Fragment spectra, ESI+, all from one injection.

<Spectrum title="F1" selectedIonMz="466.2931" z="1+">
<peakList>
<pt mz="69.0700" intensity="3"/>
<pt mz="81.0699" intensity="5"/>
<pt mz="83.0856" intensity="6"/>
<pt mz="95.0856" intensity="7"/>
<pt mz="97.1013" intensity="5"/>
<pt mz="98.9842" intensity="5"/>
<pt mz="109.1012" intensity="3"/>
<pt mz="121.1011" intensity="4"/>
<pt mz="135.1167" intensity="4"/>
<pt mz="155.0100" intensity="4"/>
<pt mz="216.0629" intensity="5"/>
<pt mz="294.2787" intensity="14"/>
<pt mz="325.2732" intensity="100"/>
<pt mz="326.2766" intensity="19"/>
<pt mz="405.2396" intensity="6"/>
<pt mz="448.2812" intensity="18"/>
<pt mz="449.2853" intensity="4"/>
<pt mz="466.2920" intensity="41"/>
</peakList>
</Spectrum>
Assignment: LPE 17:1, C22H44NO7P, [M+H]+; lysophosphatidylethanolamine by its class-specific fragments. Retention 12.5 min.
Assigned peaks: 81.0699 C6H9+ | 83.0856 C6H11+ | 95.0856 C7H11+ | 97.1013 C7H13+ | 98.9842 H4O4P+ | 121.1011 C9H13+ | 216.0629 C5H15NO6P+ | 294.2787 C19H36NO+ | 325.2732 C20H37O3+ | 405.2396 C20H38O6P+ (loss of C2H7NO) | 448.2812 C22H43NO6P+ (loss of H2O) | 466.2920 C22H45NO7P+ precursor

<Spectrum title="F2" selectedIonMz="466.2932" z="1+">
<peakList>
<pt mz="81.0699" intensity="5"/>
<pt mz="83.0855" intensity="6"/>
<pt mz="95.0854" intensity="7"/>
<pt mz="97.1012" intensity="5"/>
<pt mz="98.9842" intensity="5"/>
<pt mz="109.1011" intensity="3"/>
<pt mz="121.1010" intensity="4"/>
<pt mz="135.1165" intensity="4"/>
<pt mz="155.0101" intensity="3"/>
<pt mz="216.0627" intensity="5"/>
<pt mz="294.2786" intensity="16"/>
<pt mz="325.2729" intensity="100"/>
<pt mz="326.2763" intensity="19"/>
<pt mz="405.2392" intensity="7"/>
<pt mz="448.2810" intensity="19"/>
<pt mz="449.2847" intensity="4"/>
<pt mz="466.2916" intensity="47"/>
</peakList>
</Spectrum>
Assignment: lysophosphatidylethanolamine; LPE 17:1; C22H44NO7P; [M+H]+. Retention 12.5 min.
Assigned peaks: 81.0699 C6H9+ | 83.0855 C6H11+ | 95.0854 C7H11+ | 97.1012 C7H13+ | 98.9842 H4O4P+ | 121.1010 C9H13+ | 216.0627 C5H15NO6P+ | 294.2786 C19H36NO+ | 325.2729 C20H37O3+ | 405.2392 C20H38O6P+ (loss of C2H7NO) | 448.2810 C22H43NO6P+ (loss of H2O) | 466.2916 C22H45NO7P+ precursor

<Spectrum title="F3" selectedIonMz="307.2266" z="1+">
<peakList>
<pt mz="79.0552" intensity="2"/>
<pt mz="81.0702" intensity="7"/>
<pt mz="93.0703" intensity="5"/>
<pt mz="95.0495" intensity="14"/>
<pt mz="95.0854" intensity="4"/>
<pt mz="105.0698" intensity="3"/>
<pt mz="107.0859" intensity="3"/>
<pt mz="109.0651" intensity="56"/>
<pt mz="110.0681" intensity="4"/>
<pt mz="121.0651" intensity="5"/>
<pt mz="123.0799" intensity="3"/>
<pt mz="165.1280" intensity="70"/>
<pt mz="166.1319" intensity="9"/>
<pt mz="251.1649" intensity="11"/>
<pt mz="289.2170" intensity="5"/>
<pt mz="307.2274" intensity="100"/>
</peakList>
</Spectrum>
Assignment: Ion formula C19H31O3+; adduct and structure open. Retention 12.5 min.
Assigned peaks: 81.0702 C6H9+ | 93.0703 C7H9+ | 95.0495 C6H7O+ | 95.0854 C7H11+ | 105.0698 C8H9+ | 109.0651 C7H9O+ | 121.0651 C8H9O+ | 123.0799 C8H11O+ | 165.1280 C11H17O+ | 251.1649 C15H23O3+ (loss of C4H8) | 289.2170 C19H29O2+ (loss of H2O) | 307.2274 C19H31O3+ precursor

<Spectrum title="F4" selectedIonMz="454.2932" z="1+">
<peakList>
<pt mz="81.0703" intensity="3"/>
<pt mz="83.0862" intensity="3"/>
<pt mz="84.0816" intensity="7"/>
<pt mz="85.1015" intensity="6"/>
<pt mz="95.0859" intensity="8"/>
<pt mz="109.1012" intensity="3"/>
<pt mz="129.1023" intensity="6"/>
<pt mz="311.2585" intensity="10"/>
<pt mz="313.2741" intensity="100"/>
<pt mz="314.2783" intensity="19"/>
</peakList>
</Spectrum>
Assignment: LPE 16:0, C21H44NO7P, [M+H]+; lysophosphatidylethanolamine by its class-specific fragments. Retention 12.5 min.
Assigned peaks: 84.0816 C5H10N+ | 85.1015 C6H13+ | 95.0859 C7H11+ | 311.2585 C19H35O3+ | 313.2741 C19H37O3+

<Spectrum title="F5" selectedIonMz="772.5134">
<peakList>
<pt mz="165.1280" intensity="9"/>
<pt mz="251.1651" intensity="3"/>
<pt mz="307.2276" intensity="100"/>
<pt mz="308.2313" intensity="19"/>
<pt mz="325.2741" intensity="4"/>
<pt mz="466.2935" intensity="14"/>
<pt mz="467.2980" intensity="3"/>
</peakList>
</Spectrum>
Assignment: Unassigned. Retention 12.5 min.

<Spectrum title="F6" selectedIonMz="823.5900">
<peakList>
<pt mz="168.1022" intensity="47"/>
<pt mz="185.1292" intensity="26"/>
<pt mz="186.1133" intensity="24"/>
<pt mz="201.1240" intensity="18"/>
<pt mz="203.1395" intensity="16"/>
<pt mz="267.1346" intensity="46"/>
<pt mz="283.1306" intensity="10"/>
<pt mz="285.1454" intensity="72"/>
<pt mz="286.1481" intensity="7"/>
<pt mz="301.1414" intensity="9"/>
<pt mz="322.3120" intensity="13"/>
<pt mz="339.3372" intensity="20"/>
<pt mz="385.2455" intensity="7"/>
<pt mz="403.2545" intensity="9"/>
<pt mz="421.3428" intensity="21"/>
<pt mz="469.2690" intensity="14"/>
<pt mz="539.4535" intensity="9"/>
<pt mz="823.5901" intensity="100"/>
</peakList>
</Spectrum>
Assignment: No annotation. Retention 12.5 min.

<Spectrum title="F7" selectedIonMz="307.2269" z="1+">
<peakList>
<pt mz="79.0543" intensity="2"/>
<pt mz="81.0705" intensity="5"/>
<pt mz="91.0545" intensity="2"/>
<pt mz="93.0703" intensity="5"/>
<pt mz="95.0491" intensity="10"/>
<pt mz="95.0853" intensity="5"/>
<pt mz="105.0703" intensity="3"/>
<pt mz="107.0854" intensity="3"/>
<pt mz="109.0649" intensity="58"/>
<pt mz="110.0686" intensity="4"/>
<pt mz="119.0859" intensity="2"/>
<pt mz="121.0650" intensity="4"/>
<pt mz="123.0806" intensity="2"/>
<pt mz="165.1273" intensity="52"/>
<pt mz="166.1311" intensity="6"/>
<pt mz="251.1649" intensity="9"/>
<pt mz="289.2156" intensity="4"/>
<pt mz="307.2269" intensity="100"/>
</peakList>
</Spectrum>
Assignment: Ion formula C19H31O3+; adduct and structure open. Retention 12.5 min.
Assigned peaks: 81.0705 C6H9+ | 93.0703 C7H9+ | 95.0491 C6H7O+ | 95.0853 C7H11+ | 105.0703 C8H9+ | 107.0854 C8H11+ | 109.0649 C7H9O+ | 121.0650 C8H9O+ | 165.1273 C11H17O+ | 251.1649 C15H23O3+ (loss of C4H8) | 289.2156 C19H29O2+ (loss of H2O) | 307.2269 C19H31O3+ precursor

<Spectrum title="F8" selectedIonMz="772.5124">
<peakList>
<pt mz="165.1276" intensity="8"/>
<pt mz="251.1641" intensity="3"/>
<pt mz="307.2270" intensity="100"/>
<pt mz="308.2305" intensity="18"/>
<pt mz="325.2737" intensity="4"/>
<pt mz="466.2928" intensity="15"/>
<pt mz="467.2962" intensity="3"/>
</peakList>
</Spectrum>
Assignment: No confident match or formula. Retention 12.6 min.

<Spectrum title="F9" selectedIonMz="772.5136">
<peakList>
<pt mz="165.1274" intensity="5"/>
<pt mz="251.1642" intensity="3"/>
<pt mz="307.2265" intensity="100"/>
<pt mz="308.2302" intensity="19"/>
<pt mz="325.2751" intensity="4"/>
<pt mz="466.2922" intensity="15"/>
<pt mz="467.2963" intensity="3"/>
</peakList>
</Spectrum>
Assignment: No confident match or formula. Retention 12.6 min.

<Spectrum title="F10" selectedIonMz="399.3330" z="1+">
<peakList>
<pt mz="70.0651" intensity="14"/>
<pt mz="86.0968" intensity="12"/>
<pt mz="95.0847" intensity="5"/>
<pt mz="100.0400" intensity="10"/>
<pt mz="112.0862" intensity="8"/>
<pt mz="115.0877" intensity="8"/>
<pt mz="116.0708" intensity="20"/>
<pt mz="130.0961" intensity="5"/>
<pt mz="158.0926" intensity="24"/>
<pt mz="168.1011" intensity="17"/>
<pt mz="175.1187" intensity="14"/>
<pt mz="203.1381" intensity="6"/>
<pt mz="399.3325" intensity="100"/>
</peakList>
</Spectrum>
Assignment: Ion C21H43N4O3+, likely [M+H]+ of C21H42N4O3; structure open. Retention 12.6 min.
Assigned peaks: 70.0651 C4H8N+ | 86.0968 C5H12N+ | 95.0847 C7H11+ | 100.0400 C4H6NO2+ | 112.0862 C5H10N3+ | 116.0708 C5H10NO2+ | 158.0926 C6H12N3O2+ | 168.1011 C9H14NO2+ | 175.1187 C6H15N4O2+ | 203.1381 C9H19N2O3+ | 399.3325 C21H43N4O3+ precursor

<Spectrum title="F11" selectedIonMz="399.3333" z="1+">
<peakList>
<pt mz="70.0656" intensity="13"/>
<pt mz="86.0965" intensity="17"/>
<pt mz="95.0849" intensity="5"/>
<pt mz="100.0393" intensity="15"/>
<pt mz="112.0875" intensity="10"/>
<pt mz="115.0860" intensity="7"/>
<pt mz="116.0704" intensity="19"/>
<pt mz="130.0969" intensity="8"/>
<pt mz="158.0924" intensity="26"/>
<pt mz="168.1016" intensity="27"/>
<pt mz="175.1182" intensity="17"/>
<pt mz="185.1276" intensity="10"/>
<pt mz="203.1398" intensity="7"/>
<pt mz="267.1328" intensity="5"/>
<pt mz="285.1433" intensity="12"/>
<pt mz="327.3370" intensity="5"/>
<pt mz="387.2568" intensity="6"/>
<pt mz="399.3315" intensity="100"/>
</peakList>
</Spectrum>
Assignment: Ion C21H43N4O3+, likely [M+H]+ of C21H42N4O3; structure open. Retention 12.6 min.
Assigned peaks: 70.0656 C4H8N+ | 86.0965 C5H12N+ | 95.0849 C7H11+ | 100.0393 C4H6NO2+ | 112.0875 C5H10N3+ | 115.0860 C5H11N2O+ | 116.0704 C5H10NO2+ | 130.0969 C5H12N3O+ | 158.0924 C6H12N3O2+ | 168.1016 C9H14NO2+ | 175.1182 C6H15N4O2+ | 185.1276 C9H17N2O2+ | 203.1398 C9H19N2O3+ | 327.3370 C20H43N2O+ (loss of CN2O2) | 399.3315 C21H43N4O3+ precursor

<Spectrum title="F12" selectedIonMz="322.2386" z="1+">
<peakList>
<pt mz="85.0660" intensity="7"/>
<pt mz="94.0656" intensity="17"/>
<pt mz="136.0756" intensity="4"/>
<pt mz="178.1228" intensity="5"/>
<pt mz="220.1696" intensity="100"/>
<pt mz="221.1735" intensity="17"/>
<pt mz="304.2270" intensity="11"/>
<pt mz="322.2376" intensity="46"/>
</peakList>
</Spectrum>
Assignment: Ion formula C19H32NO3+; adduct and structure open. Retention 12.7 min.
Assigned peaks: 94.0656 C6H8N+ | 178.1228 C11H16NO+ | 220.1696 C14H22NO+ | 304.2270 C19H30NO2+ (loss of H2O) | 322.2376 C19H32NO3+ precursor

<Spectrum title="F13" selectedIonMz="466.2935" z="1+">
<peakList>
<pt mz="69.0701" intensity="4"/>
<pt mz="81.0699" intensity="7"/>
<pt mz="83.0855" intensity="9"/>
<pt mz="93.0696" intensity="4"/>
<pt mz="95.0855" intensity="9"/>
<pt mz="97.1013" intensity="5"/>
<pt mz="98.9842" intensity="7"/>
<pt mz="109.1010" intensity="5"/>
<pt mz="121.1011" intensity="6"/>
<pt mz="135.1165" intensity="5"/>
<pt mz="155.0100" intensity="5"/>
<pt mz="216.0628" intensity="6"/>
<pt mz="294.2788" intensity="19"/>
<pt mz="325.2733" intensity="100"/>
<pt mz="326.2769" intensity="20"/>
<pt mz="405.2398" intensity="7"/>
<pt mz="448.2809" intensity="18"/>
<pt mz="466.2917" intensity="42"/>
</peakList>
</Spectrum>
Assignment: Level 3: LPE 17:1 | C22H44NO7P | [M+H]+. Retention 12.7 min.
Assigned peaks: 81.0699 C6H9+ | 83.0855 C6H11+ | 95.0855 C7H11+ | 97.1013 C7H13+ | 98.9842 H4O4P+ | 109.1010 C8H13+ | 121.1011 C9H13+ | 135.1165 C10H15+ | 155.0100 C3H8O5P+ | 216.0628 C5H15NO6P+ | 294.2788 C19H36NO+ | 325.2733 C20H37O3+ | 405.2398 C20H38O6P+ (loss of C2H7NO) | 448.2809 C22H43NO6P+ (loss of H2O) | 466.2917 C22H45NO7P+ precursor

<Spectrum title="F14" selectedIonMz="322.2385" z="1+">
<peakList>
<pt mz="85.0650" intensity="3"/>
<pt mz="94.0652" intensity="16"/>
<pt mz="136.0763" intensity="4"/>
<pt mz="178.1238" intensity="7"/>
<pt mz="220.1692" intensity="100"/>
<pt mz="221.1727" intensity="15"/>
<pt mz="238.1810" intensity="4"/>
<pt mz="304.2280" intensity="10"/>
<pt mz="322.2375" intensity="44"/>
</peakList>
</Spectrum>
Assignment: Ion formula C19H32NO3+; adduct and structure open. Retention 12.7 min.
Assigned peaks: 94.0652 C6H8N+ | 220.1692 C14H22NO+ | 304.2280 C19H30NO2+ (loss of H2O) | 322.2375 C19H32NO3+ precursor

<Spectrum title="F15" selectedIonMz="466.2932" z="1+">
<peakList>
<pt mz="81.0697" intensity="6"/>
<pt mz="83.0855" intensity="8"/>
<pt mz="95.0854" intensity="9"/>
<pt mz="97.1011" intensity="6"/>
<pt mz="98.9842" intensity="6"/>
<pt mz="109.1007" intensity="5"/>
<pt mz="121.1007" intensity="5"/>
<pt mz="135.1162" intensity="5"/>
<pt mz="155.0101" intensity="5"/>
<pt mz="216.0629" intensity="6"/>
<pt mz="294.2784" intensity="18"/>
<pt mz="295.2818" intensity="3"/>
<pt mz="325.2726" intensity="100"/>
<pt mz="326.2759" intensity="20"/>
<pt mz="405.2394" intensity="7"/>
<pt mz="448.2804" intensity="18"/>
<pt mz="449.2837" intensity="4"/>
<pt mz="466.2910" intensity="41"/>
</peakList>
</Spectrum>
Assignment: Fragments are those of a lysophosphatidylethanolamine. Mass fits LPE 17:1, C22H44NO7P, as [M+H]+. Retention 12.7 min.
Assigned peaks: 81.0697 C6H9+ | 83.0855 C6H11+ | 95.0854 C7H11+ | 97.1011 C7H13+ | 98.9842 H4O4P+ | 109.1007 C8H13+ | 121.1007 C9H13+ | 135.1162 C10H15+ | 155.0101 C3H8O5P+ | 216.0629 C5H15NO6P+ | 294.2784 C19H36NO+ | 325.2726 C20H37O3+ | 405.2394 C20H38O6P+ (loss of C2H7NO) | 448.2804 C22H43NO6P+ (loss of H2O) | 466.2910 C22H45NO7P+ precursor

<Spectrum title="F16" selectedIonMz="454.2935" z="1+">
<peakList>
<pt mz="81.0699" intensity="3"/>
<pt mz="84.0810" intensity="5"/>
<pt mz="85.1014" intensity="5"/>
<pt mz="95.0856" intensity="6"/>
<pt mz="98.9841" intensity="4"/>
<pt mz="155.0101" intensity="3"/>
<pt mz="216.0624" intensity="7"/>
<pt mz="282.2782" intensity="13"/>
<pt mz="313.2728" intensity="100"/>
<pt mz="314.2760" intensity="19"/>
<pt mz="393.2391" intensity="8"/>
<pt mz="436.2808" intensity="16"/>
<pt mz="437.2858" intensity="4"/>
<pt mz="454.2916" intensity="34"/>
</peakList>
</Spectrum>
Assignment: lysophosphatidylethanolamine; LPE 16:0; C21H44NO7P; [M+H]+. Branching and the place of the chain on the backbone are not determined. Retention 12.7 min.
Assigned peaks: 84.0810 C5H10N+ | 85.1014 C6H13+ | 95.0856 C7H11+ | 98.9841 H4O4P+ | 216.0624 C5H15NO6P+ | 282.2782 C18H36NO+ | 313.2728 C19H37O3+ | 393.2391 C19H38O6P+ (loss of C2H7NO) | 436.2808 C21H43NO6P+ (loss of H2O) | 454.2916 C21H45NO7P+ precursor

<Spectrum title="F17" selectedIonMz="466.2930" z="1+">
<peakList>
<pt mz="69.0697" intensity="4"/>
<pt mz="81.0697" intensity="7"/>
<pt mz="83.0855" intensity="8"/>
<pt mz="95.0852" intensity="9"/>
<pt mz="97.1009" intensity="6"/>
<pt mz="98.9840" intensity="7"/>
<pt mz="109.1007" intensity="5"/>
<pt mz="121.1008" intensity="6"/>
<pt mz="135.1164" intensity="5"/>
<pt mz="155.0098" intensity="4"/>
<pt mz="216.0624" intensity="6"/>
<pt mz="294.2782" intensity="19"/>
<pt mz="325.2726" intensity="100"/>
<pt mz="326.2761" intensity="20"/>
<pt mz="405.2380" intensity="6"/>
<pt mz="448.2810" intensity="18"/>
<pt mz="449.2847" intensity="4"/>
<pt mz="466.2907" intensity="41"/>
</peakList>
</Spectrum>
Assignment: LPE 17:1, C22H44NO7P, [M+H]+; lysophosphatidylethanolamine by its class-specific fragments. The chain is known only by its carbons and double bonds. Retention 12.7 min.
Assigned peaks: 81.0697 C6H9+ | 83.0855 C6H11+ | 95.0852 C7H11+ | 97.1009 C7H13+ | 98.9840 H4O4P+ | 109.1007 C8H13+ | 121.1008 C9H13+ | 135.1164 C10H15+ | 155.0098 C3H8O5P+ | 216.0624 C5H15NO6P+ | 294.2782 C19H36NO+ | 325.2726 C20H37O3+ | 405.2380 C20H38O6P+ (loss of C2H7NO) | 448.2810 C22H43NO6P+ (loss of H2O) | 466.2907 C22H45NO7P+ precursor

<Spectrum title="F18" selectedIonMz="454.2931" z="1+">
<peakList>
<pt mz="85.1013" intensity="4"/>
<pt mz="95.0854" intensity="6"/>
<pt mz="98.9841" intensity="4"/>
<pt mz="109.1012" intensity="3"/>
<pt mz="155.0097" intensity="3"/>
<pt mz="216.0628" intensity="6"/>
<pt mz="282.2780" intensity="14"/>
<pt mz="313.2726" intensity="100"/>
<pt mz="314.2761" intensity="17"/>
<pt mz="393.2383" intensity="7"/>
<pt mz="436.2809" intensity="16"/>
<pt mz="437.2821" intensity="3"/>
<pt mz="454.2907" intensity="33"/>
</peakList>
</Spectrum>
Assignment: [M+H]+ of LPE 16:0, C21H44NO7P (rule-based lipid annotation). The spectrum gives chain length, not branching or attachment site. Retention 12.7 min.
Assigned peaks: 85.1013 C6H13+ | 95.0854 C7H11+ | 98.9841 H4O4P+ | 216.0628 C5H15NO6P+ | 282.2780 C18H36NO+ | 313.2726 C19H37O3+ | 393.2383 C19H38O6P+ (loss of C2H7NO) | 436.2809 C21H43NO6P+ (loss of H2O) | 454.2907 C21H45NO7P+ precursor

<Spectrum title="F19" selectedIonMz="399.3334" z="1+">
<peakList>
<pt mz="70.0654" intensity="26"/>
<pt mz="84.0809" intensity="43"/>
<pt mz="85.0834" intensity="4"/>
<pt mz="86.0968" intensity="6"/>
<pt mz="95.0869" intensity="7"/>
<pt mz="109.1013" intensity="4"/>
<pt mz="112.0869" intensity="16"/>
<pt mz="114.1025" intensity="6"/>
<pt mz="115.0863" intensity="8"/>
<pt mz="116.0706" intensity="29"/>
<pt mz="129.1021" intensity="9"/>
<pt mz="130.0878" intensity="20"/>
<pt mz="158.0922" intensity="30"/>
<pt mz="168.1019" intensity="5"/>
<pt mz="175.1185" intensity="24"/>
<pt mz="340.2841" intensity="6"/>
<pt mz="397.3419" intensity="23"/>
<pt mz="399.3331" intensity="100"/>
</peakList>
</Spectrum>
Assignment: Ion C21H43N4O3+, likely [M+H]+ of C21H42N4O3; structure open. Retention 12.8 min.
Assigned peaks: 70.0654 C4H8N+ | 84.0809 C5H10N+ | 86.0968 C5H12N+ | 109.1013 C8H13+ | 112.0869 C5H10N3+ | 114.1025 C5H12N3+ | 115.0863 C5H11N2O+ | 116.0706 C5H10NO2+ | 129.1021 C6H13N2O+ | 158.0922 C6H12N3O2+ | 168.1019 C9H14NO2+ | 175.1185 C6H15N4O2+ | 340.2841 C20H38NO3+ (loss of CH5N3) | 399.3331 C21H43N4O3+ precursor

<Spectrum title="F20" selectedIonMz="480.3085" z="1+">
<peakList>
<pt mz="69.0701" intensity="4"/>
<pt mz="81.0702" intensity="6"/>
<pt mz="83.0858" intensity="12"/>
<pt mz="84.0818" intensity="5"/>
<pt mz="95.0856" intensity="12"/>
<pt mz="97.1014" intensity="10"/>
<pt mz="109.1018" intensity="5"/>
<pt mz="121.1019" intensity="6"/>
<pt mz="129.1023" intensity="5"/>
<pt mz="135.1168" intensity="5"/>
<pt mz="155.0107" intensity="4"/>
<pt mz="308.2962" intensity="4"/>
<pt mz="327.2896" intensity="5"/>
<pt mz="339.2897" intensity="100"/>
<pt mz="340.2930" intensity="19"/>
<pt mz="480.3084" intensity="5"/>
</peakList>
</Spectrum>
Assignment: lysophosphatidylethanolamine; LPE 18:1; C23H46NO7P; [M+H]+. The chain is known only by its carbons and double bonds. Retention 12.8 min.
Assigned peaks: 81.0702 C6H9+ | 83.0858 C6H11+ | 95.0856 C7H11+ | 97.1014 C7H13+ | 109.1018 C8H13+ | 121.1019 C9H13+ | 135.1168 C10H15+ | 327.2896 C20H39O3+ | 339.2897 C21H39O3+ | 480.3084 C23H47NO7P+ precursor

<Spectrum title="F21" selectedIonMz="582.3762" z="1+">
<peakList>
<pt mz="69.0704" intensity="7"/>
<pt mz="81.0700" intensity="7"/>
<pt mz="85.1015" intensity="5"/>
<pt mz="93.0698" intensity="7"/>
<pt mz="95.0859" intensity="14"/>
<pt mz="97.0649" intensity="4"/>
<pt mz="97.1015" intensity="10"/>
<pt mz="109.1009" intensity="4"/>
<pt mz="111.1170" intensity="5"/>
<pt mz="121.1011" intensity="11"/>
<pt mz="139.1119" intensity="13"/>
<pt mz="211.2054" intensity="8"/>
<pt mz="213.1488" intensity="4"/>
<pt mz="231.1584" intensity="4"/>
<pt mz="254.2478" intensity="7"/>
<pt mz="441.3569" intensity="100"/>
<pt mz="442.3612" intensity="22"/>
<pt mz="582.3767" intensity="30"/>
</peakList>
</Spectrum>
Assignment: Ion formula C28H57NO9P+; adduct and structure open. Retention 12.9 min.
Assigned peaks: 69.0704 C5H9+ | 81.0700 C6H9+ | 85.1015 C6H13+ | 93.0698 C7H9+ | 95.0859 C7H11+ | 97.0649 C6H9O+ | 97.1015 C7H13+ | 111.1170 C8H15+ | 121.1011 C9H13+ | 139.1119 C9H15O+ | 211.2054 C14H27O+ | 231.1584 C12H23O4+ | 254.2478 C16H32NO+ | 441.3569 C26H49O5+ | 582.3767 C28H57NO9P+ precursor

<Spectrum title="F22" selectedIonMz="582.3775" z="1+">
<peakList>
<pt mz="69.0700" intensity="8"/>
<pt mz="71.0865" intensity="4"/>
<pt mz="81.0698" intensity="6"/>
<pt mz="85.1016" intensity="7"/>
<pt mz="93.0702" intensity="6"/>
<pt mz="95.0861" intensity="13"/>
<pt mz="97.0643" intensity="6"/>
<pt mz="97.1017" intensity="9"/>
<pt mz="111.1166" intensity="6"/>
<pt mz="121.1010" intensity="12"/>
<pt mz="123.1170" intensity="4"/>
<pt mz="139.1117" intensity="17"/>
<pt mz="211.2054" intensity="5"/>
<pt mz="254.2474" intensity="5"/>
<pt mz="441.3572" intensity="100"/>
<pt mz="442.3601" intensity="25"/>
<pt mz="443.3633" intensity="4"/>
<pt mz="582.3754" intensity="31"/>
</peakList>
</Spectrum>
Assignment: Ion formula C28H57NO9P+; adduct and structure open. Class: Glycerophospholipids. Retention 12.9 min.
Assigned peaks: 69.0700 C5H9+ | 81.0698 C6H9+ | 85.1016 C6H13+ | 93.0702 C7H9+ | 95.0861 C7H11+ | 97.0643 C6H9O+ | 97.1017 C7H13+ | 111.1166 C8H15+ | 121.1010 C9H13+ | 123.1170 C9H15+ | 139.1117 C9H15O+ | 211.2054 C14H27O+ | 254.2474 C16H32NO+ | 441.3572 C26H49O5+ | 582.3754 C28H57NO9P+ precursor

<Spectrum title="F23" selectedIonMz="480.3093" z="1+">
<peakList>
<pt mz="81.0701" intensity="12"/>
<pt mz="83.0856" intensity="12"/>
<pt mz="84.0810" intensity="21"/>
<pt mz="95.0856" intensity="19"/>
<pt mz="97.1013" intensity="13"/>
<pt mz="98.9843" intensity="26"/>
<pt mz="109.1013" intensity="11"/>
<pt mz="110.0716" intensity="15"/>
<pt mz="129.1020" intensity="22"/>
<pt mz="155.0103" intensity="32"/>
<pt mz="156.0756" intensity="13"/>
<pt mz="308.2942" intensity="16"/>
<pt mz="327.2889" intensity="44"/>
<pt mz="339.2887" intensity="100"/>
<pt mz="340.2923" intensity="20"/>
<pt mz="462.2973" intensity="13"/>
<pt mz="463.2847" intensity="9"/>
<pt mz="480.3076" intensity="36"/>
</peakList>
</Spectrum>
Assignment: lysophosphatidylethanolamine; LPE 18:1; C23H46NO7P; [M+H]+. Retention 13.0 min.
Assigned peaks: 81.0701 C6H9+ | 83.0856 C6H11+ | 84.0810 C5H10N+ | 95.0856 C7H11+ | 97.1013 C7H13+ | 98.9843 H4O4P+ | 109.1013 C8H13+ | 155.0103 C3H8O5P+ | 308.2942 C20H38NO+ | 327.2889 C20H39O3+ | 339.2887 C21H39O3+ | 462.2973 C23H45NO6P+ (loss of H2O) | 480.3076 C23H47NO7P+ precursor

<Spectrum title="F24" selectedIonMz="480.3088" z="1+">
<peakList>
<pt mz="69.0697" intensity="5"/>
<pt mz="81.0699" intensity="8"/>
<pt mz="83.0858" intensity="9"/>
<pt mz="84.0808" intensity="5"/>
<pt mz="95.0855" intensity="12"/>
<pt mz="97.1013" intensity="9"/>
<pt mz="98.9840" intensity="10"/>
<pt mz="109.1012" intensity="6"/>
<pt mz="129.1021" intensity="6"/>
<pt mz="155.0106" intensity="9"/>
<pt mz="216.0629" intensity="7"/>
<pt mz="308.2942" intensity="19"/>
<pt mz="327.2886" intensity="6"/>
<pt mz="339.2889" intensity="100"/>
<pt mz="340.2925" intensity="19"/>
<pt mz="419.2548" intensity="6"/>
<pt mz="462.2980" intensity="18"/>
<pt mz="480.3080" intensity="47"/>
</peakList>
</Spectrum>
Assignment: lysophosphatidylethanolamine; LPE 18:1; C23H46NO7P; [M+H]+. Retention 13.0 min.
Assigned peaks: 69.0697 C5H9+ | 81.0699 C6H9+ | 83.0858 C6H11+ | 84.0808 C5H10N+ | 95.0855 C7H11+ | 97.1013 C7H13+ | 98.9840 H4O4P+ | 109.1012 C8H13+ | 155.0106 C3H8O5P+ | 216.0629 C5H15NO6P+ | 308.2942 C20H38NO+ | 327.2886 C20H39O3+ | 339.2889 C21H39O3+ | 419.2548 C21H40O6P+ (loss of C2H7NO) | 462.2980 C23H45NO6P+ (loss of H2O) | 480.3080 C23H47NO7P+ precursor

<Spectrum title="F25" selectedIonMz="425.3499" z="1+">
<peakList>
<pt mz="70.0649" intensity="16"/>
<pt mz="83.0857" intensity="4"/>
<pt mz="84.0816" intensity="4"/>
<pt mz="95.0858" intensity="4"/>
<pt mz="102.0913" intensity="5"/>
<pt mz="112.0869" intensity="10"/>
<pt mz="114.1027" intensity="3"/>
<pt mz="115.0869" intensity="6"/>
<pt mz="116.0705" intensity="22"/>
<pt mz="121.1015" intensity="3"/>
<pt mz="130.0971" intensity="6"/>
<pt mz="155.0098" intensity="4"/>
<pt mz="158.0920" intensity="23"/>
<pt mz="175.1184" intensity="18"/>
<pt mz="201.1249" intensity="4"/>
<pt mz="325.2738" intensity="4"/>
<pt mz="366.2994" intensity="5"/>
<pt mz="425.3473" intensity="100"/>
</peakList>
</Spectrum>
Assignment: Ion C23H45N4O3+, likely [M+H]+ of C23H44N4O3; structure open. Retention 13.0 min.
Assigned peaks: 70.0649 C4H8N+ | 83.0857 C6H11+ | 84.0816 C5H10N+ | 95.0858 C7H11+ | 102.0913 C5H12NO+ | 112.0869 C5H10N3+ | 114.1027 C5H12N3+ | 115.0869 C5H11N2O+ | 116.0705 C5H10NO2+ | 121.1015 C9H13+ | 130.0971 C5H12N3O+ | 158.0920 C6H12N3O2+ | 175.1184 C6H15N4O2+ | 325.2738 C20H37O3+ | 366.2994 C22H40NO3+ (loss of CH5N3) | 425.3473 C23H45N4O3+ precursor

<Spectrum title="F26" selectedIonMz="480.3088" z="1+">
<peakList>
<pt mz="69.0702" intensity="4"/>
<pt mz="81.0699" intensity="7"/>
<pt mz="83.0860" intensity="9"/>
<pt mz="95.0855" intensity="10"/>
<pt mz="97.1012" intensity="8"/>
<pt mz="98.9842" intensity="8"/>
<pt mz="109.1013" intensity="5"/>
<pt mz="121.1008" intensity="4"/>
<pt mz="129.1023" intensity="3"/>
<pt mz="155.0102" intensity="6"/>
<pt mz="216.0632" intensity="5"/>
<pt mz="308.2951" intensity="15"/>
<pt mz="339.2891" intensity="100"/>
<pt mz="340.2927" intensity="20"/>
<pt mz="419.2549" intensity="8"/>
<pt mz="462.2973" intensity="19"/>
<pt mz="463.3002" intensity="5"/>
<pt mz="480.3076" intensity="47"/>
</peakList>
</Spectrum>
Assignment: Lipid: LPE 18:1 (C23H46NO7P, [M+H]+). Double-bond position and branching are not determined. Retention 13.1 min.
Assigned peaks: 69.0702 C5H9+ | 81.0699 C6H9+ | 83.0860 C6H11+ | 95.0855 C7H11+ | 97.1012 C7H13+ | 98.9842 H4O4P+ | 109.1013 C8H13+ | 155.0102 C3H8O5P+ | 216.0632 C5H15NO6P+ | 308.2951 C20H38NO+ | 339.2891 C21H39O3+ | 419.2549 C21H40O6P+ (loss of C2H7NO) | 462.2973 C23H45NO6P+ (loss of H2O) | 480.3076 C23H47NO7P+ precursor

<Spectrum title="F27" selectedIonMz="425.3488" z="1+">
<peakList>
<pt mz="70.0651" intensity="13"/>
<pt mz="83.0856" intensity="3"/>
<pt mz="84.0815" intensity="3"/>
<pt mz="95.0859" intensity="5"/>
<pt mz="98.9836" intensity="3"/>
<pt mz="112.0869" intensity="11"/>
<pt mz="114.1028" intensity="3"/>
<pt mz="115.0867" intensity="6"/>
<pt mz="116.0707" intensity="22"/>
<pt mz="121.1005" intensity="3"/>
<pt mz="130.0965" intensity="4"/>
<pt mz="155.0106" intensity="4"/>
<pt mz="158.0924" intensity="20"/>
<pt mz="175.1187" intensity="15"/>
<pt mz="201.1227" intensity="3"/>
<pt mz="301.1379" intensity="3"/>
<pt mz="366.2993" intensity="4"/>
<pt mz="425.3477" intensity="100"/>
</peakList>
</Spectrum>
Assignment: Ion C23H45N4O3+, likely [M+H]+ of C23H44N4O3; structure open. Retention 13.1 min.
Assigned peaks: 70.0651 C4H8N+ | 83.0856 C6H11+ | 84.0815 C5H10N+ | 95.0859 C7H11+ | 112.0869 C5H10N3+ | 114.1028 C5H12N3+ | 115.0867 C5H11N2O+ | 116.0707 C5H10NO2+ | 121.1005 C9H13+ | 130.0965 C5H12N3O+ | 158.0924 C6H12N3O2+ | 175.1187 C6H15N4O2+ | 201.1227 C9H17N2O3+ | 366.2993 C22H40NO3+ (loss of CH5N3) | 425.3477 C23H45N4O3+ precursor

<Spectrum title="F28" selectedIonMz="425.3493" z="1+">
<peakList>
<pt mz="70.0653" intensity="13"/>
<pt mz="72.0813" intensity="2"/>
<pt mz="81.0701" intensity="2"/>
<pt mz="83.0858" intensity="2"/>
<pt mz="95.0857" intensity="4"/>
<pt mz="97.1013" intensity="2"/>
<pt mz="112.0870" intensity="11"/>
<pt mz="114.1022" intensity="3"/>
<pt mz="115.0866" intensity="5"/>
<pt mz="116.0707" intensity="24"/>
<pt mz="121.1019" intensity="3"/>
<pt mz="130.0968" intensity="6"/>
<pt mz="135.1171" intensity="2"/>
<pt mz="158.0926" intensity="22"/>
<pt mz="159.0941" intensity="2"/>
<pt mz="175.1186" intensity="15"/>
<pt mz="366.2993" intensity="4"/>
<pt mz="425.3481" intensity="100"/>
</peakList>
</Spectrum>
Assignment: Ion C23H45N4O3+, likely [M+H]+ of C23H44N4O3; structure open. Retention 13.1 min.
Assigned peaks: 70.0653 C4H8N+ | 72.0813 C4H10N+ | 81.0701 C6H9+ | 83.0858 C6H11+ | 95.0857 C7H11+ | 97.1013 C7H13+ | 112.0870 C5H10N3+ | 114.1022 C5H12N3+ | 115.0866 C5H11N2O+ | 116.0707 C5H10NO2+ | 121.1019 C9H13+ | 130.0968 C5H12N3O+ | 135.1171 C10H15+ | 158.0926 C6H12N3O2+ | 175.1186 C6H15N4O2+ | 366.2993 C22H40NO3+ (loss of CH5N3) | 425.3481 C23H45N4O3+ precursor

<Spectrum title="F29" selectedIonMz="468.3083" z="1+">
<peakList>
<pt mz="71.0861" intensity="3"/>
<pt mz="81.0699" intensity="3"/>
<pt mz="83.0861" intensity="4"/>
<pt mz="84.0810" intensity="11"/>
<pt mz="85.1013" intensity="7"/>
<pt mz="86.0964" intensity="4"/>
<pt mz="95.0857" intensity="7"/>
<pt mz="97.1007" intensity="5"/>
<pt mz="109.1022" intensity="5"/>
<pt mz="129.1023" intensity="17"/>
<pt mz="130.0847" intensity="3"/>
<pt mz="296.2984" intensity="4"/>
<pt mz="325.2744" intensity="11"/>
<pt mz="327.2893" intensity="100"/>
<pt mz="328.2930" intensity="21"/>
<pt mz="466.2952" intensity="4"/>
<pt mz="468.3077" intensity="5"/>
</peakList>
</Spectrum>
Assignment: Fragments are those of a lysophosphatidylethanolamine. Mass fits LPE 17:0, C22H46NO7P, as [M+H]+. The spectrum gives chain length, not branching or attachment site. Retention 13.1 min.
Assigned peaks: 84.0810 C5H10N+ | 85.1013 C6H13+ | 95.0857 C7H11+ | 97.1007 C7H13+ | 325.2744 C20H37O3+ | 327.2893 C20H39O3+ | 468.3077 C22H47NO7P+ precursor

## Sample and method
Listed for the study as a whole: Burkholderia thailandensis E264, Vibrio coralliilyticus, Pseudoalteromonas
Acquired on: impact II
Preparation in this study: Ethyl acetate extraction of cultures (solid phase extraction C18 for Burkholderia); reverse phase C18 LC-MS on a Bruker impact II, positive electrospray; sulfadimethoxine internal standard.
Run details: material: bacterial culture from coral isolate; extract: dried (lyophilized) material
Keywords: microbeMAAST, Burkholderia, Virbrio
